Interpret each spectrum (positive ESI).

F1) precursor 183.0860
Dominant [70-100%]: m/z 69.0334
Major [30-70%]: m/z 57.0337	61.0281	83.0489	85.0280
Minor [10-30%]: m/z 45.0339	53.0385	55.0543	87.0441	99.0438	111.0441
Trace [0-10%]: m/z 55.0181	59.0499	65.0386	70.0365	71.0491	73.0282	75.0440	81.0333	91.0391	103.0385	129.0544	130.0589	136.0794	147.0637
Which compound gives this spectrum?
Peaks explained: 99.0438 C5H7O2+, 85.0280 C4H5O2+, 83.0489 C5H7O+, 69.0334 C4H5O+, 61.0281 C2H5O2+, 57.0337 C3H5O+. Level 3: C6H14O6 | [M+H]+ | Mannitol or isomer | OCC(O)C(O)C(O)C(O)CO. It comes off at 0.7 min.

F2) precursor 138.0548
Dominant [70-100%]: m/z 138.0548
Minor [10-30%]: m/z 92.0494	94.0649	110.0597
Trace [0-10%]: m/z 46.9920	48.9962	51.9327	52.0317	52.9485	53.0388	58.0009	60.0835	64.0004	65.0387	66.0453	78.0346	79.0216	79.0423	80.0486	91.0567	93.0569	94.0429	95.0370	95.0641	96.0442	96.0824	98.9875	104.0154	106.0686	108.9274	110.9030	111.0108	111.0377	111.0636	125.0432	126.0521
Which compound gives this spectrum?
Main product ions: 110.0597 C6H8NO+, 94.0649 C6H8N+, 92.0494 C6H6N+. The ion is C7H8NO2+. (p = 1.00). It comes off at 0.8 min.

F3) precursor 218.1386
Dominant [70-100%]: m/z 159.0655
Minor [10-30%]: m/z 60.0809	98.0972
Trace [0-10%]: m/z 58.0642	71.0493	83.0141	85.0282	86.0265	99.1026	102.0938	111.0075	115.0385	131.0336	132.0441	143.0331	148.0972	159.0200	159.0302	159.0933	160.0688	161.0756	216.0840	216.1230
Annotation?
Fragments: 159.0655 C7H11O4+, 98.0972 C6H12N+, 85.0282 C4H5O2+, 60.0809 C3H10N+. The ion is C10H20NO4+. (p = 1.00). It comes off at 0.9 min.

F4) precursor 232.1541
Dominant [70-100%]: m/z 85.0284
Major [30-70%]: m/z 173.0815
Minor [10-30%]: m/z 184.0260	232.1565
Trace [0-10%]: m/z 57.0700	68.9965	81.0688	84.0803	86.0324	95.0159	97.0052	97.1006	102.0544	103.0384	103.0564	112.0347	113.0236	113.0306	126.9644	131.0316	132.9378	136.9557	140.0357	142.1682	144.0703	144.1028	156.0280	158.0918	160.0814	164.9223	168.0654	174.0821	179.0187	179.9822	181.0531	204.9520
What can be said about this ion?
Fragments: 173.0815 C8H13O4+, 85.0284 C4H5O2+. Lipid: CAR 4:0 (C11H21NO4, [M+H]+). It comes off at 1.0 min.

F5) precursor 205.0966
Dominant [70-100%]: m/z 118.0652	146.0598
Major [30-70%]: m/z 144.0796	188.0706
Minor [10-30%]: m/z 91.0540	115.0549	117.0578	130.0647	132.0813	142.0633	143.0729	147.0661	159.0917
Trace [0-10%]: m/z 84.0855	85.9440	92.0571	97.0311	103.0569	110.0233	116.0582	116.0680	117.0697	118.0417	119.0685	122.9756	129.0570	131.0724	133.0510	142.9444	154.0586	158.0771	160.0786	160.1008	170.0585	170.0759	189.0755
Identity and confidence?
Main product ions: 188.0706 C11H10NO2+, 146.0598 C9H8NO+, 118.0652 C8H8N+, 115.0549 C9H7+. C11H12N2O2, seen as [M+H]+. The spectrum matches Tryptophan, NC(Cc1c[nH]c2ccccc12)C(=O)O (MSI level 2). It comes off at 1.4 min.

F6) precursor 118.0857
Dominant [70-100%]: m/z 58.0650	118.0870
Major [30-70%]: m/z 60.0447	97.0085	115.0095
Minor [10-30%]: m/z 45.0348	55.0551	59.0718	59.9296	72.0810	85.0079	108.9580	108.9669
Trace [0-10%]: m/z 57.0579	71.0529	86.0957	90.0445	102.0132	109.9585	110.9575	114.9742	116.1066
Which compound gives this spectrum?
Peaks explained: 60.0447 C2H6NO+, 58.0650 C3H8N+. The ion is C5H12NO2+. (p = 1.00). It comes off at 1.7 min.

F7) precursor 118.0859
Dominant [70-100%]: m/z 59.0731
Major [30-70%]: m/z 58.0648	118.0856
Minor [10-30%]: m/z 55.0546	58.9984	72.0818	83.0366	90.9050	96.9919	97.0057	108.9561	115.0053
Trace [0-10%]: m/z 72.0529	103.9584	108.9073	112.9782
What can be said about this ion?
Main product ions: 58.0648 C3H8N+, 55.0546 C4H7+. The ion is C5H12NO2+. (p = 1.00). It comes off at 4.2 min.

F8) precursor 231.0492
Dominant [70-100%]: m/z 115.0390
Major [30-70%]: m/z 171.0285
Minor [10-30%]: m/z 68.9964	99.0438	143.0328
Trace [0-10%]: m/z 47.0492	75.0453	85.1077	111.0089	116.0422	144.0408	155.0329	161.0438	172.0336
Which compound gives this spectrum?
Fragments: 171.0285 C7H7O5+, 115.0390 C5H7O3+. Ion C9H11O7+, likely [M+H]+ of C9H10O7; structure open. (p = 0.93). It comes off at 5.4 min.
Structure candidates for C9H10O7 [M+H]+, most likely first: dimethyl (2S)-4-methoxy-5-oxo-2H-furan-2,3-dicarboxylate, COC(=O)C1=C(OC)C(=O)OC1C(=O)OC 0.07 | COC(=O)C1=CC(=O)OC1(OC)C(=O)OC (in silico) 0.03 | other 0.90

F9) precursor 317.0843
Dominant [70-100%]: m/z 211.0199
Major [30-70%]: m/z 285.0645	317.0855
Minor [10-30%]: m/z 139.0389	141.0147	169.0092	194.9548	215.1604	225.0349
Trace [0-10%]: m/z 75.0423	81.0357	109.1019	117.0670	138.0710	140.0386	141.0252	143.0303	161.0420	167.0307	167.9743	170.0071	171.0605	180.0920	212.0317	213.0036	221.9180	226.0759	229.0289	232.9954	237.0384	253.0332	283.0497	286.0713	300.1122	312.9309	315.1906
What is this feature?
No confident match or formula. It comes off at 5.8 min.

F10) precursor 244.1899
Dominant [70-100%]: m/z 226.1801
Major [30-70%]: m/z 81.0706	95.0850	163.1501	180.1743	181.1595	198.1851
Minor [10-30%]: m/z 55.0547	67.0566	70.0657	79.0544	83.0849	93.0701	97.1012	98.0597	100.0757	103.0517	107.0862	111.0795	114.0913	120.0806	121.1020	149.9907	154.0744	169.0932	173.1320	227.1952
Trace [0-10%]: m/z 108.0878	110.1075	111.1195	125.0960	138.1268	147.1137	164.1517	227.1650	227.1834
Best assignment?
Peaks explained: 226.1801 C13H24NO2+, 180.1743 C12H22N+, 95.0850 C7H11+, 81.0706 C6H9+. Ion C13H26NO3+, likely [M+H]+ of C13H25NO3; structure open. Likely class: Fatty Acyls. (p = 0.93). It comes off at 7.8 min.
Structure candidates for C13H25NO3 [M+H]+, most likely first: 13-amino-13-oxotridecanoic acid, NC(=O)CCCCCCCCCCCC(=O)O (in silico) 0.21 | other 0.79

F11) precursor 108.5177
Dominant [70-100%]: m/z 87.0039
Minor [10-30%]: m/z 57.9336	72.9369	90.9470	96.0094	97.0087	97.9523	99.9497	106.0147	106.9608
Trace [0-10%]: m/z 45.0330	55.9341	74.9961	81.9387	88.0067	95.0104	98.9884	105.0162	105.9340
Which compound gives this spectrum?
No annotation. It comes off at 7.8 min.

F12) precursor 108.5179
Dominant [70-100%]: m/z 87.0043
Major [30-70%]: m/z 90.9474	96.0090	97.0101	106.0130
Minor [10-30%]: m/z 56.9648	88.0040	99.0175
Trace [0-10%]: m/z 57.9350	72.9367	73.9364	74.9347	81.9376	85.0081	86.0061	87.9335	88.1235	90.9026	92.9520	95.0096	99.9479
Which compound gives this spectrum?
No confident match or formula. It comes off at 7.9 min.

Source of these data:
Organism or sample type: Dictyotales
Instrument: UHPLC-ESI-MS qTof
Preparation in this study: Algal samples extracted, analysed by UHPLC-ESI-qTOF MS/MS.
Study design: Metabolomic profiles of a worldwide collection of brown algae of the order Dictyotales were acquired to link chemistry to phylogeny and environment. Runs are individual algal specimens plus methanol blanks.
Project: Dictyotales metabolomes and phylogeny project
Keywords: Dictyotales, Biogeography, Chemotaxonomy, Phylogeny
